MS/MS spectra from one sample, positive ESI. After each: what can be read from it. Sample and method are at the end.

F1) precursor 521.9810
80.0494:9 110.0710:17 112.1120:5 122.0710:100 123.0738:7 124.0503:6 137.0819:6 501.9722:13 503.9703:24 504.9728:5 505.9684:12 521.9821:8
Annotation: Precursor ion composition C17H10BrFN7O7+; no structure assigned. It comes off at 326 s.
Fragment ions: 501.9722 C17H9BrN7O7+ loss of HF; 503.9703 C17H8BrFN7O6+ loss of H2O; 521.9821 C17H10BrFN7O7+ precursor

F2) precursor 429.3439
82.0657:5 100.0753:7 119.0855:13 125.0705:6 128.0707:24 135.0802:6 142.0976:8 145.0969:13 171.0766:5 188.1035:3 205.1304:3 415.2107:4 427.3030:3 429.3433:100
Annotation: C22H45N4O4+; most likely C22H44N4O4 as [M+H]+. No structure assigned. Likely class: Carboxylic acids and derivatives. It comes off at 514 s.
Fragment ions: 82.0657 C5H8N+; 100.0753 C5H10NO+; 119.0855 C9H11+; 125.0705 C6H9N2O+; 128.0707 C6H10NO2+; 135.0802 C9H11O+; 142.0976 C6H12N3O+; 145.0969 C6H13N2O2+; 171.0766 C7H11N2O3+; 429.3433 C22H45N4O4+ precursor

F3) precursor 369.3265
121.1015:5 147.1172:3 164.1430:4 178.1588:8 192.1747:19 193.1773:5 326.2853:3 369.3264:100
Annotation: C25H41N2+; most likely C25H40N2 as [M+H]+. No structure assigned. It comes off at 397 s.
Fragment ions: 121.1015 C9H13+; 147.1172 C11H15+; 164.1430 C11H18N+; 178.1588 C12H20N+; 192.1747 C13H22N+; 326.2853 C23H36N+ loss of C2H5N; 369.3264 C25H41N2+ precursor
Structure candidates for C25H40N2 [M+H]+, most likely first: Haliclonadiamine, C1=CC2C(CC3CCCCC32)NCCCNC2CC3CCCCC3C2C=C1 (7%); 1,4-bis(2-adamantyl)-1,4-diazepane, C1CN(C2C3CC4CC(C3)CC2C4)CCN(C2C3CC4CC(C3)CC2C4)C1 (5%); 1,3-bis(1-tricyclo[5.3.1.03,9]undecanyl)imidazolidine, C1CC2CC3CC(N4CCN(C56CC7CCCC(C5)C(C7)C6)C4)(C2)CC3C1 (5%); something else (83%)

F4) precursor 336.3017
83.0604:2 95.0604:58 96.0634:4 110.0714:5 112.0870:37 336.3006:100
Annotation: C20H38N3O+; most likely C20H37N3O as [M+H]+. No structure assigned. Likely class: Fatty Acyls. It comes off at 527 s.
Fragment ions: 83.0604 C4H7N2+; 95.0604 C5H7N2+; 110.0714 C5H8N3+; 112.0870 C5H10N3+; 336.3006 C20H38N3O+ precursor

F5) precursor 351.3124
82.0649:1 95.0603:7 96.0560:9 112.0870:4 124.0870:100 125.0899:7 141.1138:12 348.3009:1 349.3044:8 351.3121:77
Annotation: C20H39N4O+; most likely C20H38N4O as [M+H]+. No structure assigned. Likely class: Fatty Acyls. It comes off at 524 s.
Fragment ions: 95.0603 C5H7N2+; 96.0560 C4H6N3+; 112.0870 C5H10N3+; 124.0870 C6H10N3+; 141.1138 C6H13N4+; 351.3121 C20H39N4O+ precursor
Structure candidates for C20H38N4O [M+H]+, most likely first: CCCCCCCCCCCCCC(=O)NCCCc1cnc(N)[nH]1 (in silico) (14%); something else (86%)

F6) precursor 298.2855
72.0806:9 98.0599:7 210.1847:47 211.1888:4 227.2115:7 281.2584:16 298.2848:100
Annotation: C17H36N3O+; most likely C17H35N3O as [M+H]+. No structure assigned. Likely class: Carboximidic acids and derivatives. It comes off at 337 s.
Fragment ions: 72.0806 C4H10N+; 98.0599 C5H8NO+; 210.1847 C13H24NO+ loss of C4H12N2; 227.2115 C13H27N2O+ loss of C4H9N; 281.2584 C17H33N2O+ loss of NH3; 298.2848 C17H36N3O+ precursor

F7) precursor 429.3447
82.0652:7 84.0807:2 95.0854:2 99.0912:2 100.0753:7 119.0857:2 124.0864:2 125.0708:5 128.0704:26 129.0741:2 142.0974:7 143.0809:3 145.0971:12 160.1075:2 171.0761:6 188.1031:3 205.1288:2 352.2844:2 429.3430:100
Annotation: C22H45N4O4+; most likely C22H44N4O4 as [M+H]+. No structure assigned. Likely class: Carboxylic acids and derivatives. It comes off at 512 s.
Fragment ions: 82.0652 C5H8N+; 84.0807 C5H10N+; 95.0854 C7H11+; 99.0912 C5H11N2+; 100.0753 C5H10NO+; 119.0857 C9H11+; 124.0864 C6H10N3+; 125.0708 C6H9N2O+; 128.0704 C6H10NO2+; 142.0974 C6H12N3O+; 143.0809 C6H11N2O2+; 145.0971 C6H13N2O2+; 160.1075 C6H14N3O2+; 171.0761 C7H11N2O3+; 188.1031 C7H14N3O3+; 205.1288 C7H17N4O3+; 352.2844 C21H38NO3+ loss of CH7N3O; 429.3430 C22H45N4O4+ precursor

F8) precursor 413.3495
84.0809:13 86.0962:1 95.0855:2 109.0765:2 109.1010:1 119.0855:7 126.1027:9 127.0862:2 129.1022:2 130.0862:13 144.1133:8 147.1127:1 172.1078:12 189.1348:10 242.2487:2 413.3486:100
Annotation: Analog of Arg-C15:0 (CCCCCCCCCCCCCCC(=O)NC(CCCNC(=N)N)C(=O)O); mass difference +14.0157, +CH2. (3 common, 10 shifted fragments) Formula C22H44N4O3, [M+H]+. The formula is firmer than the structure. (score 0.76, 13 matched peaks). It comes off at 527 s.
Fragment ions: 84.0809 C5H10N+; 86.0962 C5H12N+; 95.0855 C7H11+; 109.0765 C6H9N2+; 109.1010 C8H13+; 126.1027 C6H12N3+; 127.0862 C6H11N2O+; 129.1022 C6H13N2O+; 130.0862 C6H12NO2+; 144.1133 C6H14N3O+; 172.1078 C7H14N3O2+; 189.1348 C7H17N4O2+; 242.2487 C15H32NO+; 413.3486 C22H45N4O3+ precursor

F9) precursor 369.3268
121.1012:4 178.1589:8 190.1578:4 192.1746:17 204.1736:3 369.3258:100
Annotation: C25H41N2+; most likely C25H40N2 as [M+H]+. No structure assigned. It comes off at 401 s.
Fragment ions: 121.1012 C9H13+; 178.1589 C12H20N+; 190.1578 C13H20N+; 192.1746 C13H22N+; 204.1736 C14H22N+; 369.3258 C25H41N2+ precursor
Structure candidates for C25H40N2 [M+H]+, most likely first: Haliclonadiamine, C1=CC2C(CC3CCCCC32)NCCCNC2CC3CCCCC3C2C=C1 (7%); 1,4-bis(2-adamantyl)-1,4-diazepane, C1CN(C2C3CC4CC(C3)CC2C4)CCN(C2C3CC4CC(C3)CC2C4)C1 (5%); 1,3-bis(1-tricyclo[5.3.1.03,9]undecanyl)imidazolidine, C1CC2CC3CC(N4CCN(C56CC7CCCC(C5)C(C7)C6)C4)(C2)CC3C1 (5%); something else (83%)

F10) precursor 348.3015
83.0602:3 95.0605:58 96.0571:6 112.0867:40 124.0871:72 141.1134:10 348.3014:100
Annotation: C21H38N3O+; most likely C21H37N3O as [M+H]+. No structure assigned. Likely class: Fatty Acyls. It comes off at 525 s.
Fragment ions: 83.0602 C4H7N2+; 95.0605 C5H7N2+; 112.0867 C5H10N3+; 124.0871 C6H10N3+; 348.3014 C21H38N3O+ precursor

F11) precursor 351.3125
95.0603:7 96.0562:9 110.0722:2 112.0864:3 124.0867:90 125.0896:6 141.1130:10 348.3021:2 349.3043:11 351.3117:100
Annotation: C20H39N4O+; most likely C20H38N4O as [M+H]+. No structure assigned. It comes off at 528 s.
Fragment ions: 95.0603 C5H7N2+; 96.0562 C4H6N3+; 124.0867 C6H10N3+; 141.1130 C6H13N4+
Structure candidates for C20H38N4O [M+H]+, most likely first: CCCCCCCCCCCCCC(=O)NCCCc1cnc(N)[nH]1 (in silico) (14%); something else (86%)

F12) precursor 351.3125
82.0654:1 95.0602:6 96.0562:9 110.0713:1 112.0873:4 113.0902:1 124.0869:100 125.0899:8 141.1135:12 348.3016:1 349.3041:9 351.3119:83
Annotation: C20H39N4O+; most likely C20H38N4O as [M+H]+. No structure assigned. Likely class: Fatty Acyls. It comes off at 526 s.
Fragment ions: 95.0602 C5H7N2+; 96.0562 C4H6N3+; 124.0869 C6H10N3+; 141.1135 C6H13N4+; 351.3119 C20H39N4O+ precursor
Structure candidates for C20H38N4O [M+H]+, most likely first: CCCCCCCCCCCCCC(=O)NCCCc1cnc(N)[nH]1 (in silico) (14%); something else (86%)

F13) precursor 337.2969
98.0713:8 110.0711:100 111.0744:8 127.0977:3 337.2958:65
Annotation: C19H37N4O+; most likely C19H36N4O as [M+H]+. No structure assigned. It comes off at 518 s.
Fragment ions: 98.0713 C4H8N3+; 110.0711 C5H8N3+; 337.2958 C19H37N4O+ precursor
Structure candidates for C19H36N4O [M+H]+, most likely first: CCCCCCCCCCCCCC(=O)NCCc1cnc(N)[nH]1 (in silico) (14%); something else (86%)

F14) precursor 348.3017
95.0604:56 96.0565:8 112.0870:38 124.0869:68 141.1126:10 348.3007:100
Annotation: C21H38N3O+; most likely C21H37N3O as [M+H]+. No structure assigned. Likely class: Fatty Acyls. It comes off at 528 s.
Fragment ions: 95.0604 C5H7N2+; 112.0870 C5H10N3+; 124.0869 C6H10N3+; 348.3007 C21H38N3O+ precursor

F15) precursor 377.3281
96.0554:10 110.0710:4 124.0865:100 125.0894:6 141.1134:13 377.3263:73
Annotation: C22H41N4O+; most likely C22H40N4O as [M+H]+. No structure assigned. It comes off at 542 s.
Fragment ions: 96.0554 C4H6N3+; 124.0865 C6H10N3+; 141.1134 C6H13N4+; 377.3263 C22H41N4O+ precursor
Structure candidates for C22H40N4O [M+H]+, most likely first: CCCCCCC=CCCCCCCCC(=O)NCCCc1cnc(N)[nH]1 (in silico) (21%); something else (79%)

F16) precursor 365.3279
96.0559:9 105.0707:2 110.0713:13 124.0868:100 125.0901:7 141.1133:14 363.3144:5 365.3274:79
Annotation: C21H41N4O+; most likely C21H40N4O as [M+H]+. No structure assigned. It comes off at 547 s.
Fragment ions: 96.0559 C4H6N3+; 110.0713 C5H8N3+; 124.0868 C6H10N3+; 141.1133 C6H13N4+; 365.3274 C21H41N4O+ precursor
Structure candidates for C21H40N4O [M+H]+, most likely first: CCCCCCCCCCCCCCC(=O)NCCCc1cnc(N)[nH]1 (in silico) (17%); something else (83%)

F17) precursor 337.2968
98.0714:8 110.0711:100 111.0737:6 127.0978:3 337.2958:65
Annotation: C19H37N4O+; most likely C19H36N4O as [M+H]+. No structure assigned. It comes off at 516 s.
Fragment ions: 98.0714 C4H8N3+; 110.0711 C5H8N3+; 337.2958 C19H37N4O+ precursor
Structure candidates for C19H36N4O [M+H]+, most likely first: CCCCCCCCCCCCCC(=O)NCCc1cnc(N)[nH]1 (in silico) (14%); something else (86%)

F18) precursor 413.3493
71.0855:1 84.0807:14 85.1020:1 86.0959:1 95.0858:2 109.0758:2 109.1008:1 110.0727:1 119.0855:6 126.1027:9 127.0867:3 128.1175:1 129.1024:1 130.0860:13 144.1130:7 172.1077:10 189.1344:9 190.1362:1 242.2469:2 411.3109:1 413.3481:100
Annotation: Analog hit: Arg-C15:0 | CCCCCCCCCCCCCCC(=O)NC(CCCNC(=N)N)C(=O)O | [M+H]+ | delta +14.0157 | +CH2. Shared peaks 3, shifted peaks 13. That gives C22H44N4O3 ([M+H]+). Treat the relationship as a lead only. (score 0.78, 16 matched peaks). It comes off at 528 s.
Fragment ions: 71.0855 C5H11+; 84.0807 C5H10N+; 85.1020 C6H13+; 86.0959 C5H12N+; 95.0858 C7H11+; 109.0758 C6H9N2+; 109.1008 C8H13+; 126.1027 C6H12N3+; 127.0867 C6H11N2O+; 128.1175 C6H14N3+; 129.1024 C6H13N2O+; 130.0860 C6H12NO2+; 144.1130 C6H14N3O+; 172.1077 C7H14N3O2+; 189.1344 C7H17N4O2+; 242.2469 C15H32NO+; 413.3481 C22H45N4O3+ precursor

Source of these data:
Source: Pseudoceratina (sponge)
Method: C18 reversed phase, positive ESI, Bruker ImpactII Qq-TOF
Material: frozen sponge tissue
Extract: dichloromethane-methanol (1:1)
Setting: Solomon Islands
Dataset: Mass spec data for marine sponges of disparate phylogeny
